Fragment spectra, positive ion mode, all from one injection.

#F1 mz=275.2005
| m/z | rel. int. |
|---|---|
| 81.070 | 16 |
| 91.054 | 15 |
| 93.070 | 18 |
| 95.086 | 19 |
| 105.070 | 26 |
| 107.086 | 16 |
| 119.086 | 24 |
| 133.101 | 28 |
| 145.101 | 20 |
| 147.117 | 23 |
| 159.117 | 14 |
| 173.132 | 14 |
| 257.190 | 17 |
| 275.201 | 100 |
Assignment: Composition C18H27O2+; not identified further. Likely class: Fatty Acyls. Observed at 3.7 min.
Peak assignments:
81.070 C6H9+
91.054 C7H7+
93.070 C7H9+
95.086 C7H11+
105.070 C8H9+
107.086 C8H11+
119.086 C9H11+
173.132 C13H17+
257.190 C18H25O+ loss of H2O
275.201 precursor

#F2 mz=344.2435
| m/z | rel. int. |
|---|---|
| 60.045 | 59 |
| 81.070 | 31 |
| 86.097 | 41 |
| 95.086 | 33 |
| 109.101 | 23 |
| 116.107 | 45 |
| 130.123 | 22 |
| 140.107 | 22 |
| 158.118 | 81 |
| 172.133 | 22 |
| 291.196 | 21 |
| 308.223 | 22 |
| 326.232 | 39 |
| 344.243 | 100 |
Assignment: Best ion formula, uncertain: C18H34NO5+. Observed at 3.8 min.
Peak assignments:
60.045 C2H6NO+
81.070 C6H9+
86.097 C5H12N+
95.086 C7H11+
109.101 C8H13+
116.107 C6H14NO+
130.123 C7H16NO+
140.107 C8H14NO+
158.118 C8H16NO2+
172.133 C9H18NO2+
291.196 C18H27O3+ loss of 2 H2O + NH3
308.223 C18H30NO3+ loss of 2 H2O
344.243 precursor

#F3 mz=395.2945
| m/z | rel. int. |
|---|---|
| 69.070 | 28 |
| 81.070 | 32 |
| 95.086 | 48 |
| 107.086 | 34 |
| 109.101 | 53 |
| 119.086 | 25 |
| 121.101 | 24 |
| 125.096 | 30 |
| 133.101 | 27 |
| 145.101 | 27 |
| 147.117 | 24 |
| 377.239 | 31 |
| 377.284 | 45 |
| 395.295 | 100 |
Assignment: Composition C27H39O2+; not identified further. Observed at 3.8 min.
Peak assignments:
69.070 C5H9+
81.070 C6H9+
95.086 C7H11+
107.086 C8H11+
109.101 C8H13+
119.086 C9H11+
125.096 C8H13O+
377.284 C27H37O+ loss of H2O
395.295 precursor

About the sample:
Source given for the study: environmental samples
Mass spectrometer: Q Exactive
Study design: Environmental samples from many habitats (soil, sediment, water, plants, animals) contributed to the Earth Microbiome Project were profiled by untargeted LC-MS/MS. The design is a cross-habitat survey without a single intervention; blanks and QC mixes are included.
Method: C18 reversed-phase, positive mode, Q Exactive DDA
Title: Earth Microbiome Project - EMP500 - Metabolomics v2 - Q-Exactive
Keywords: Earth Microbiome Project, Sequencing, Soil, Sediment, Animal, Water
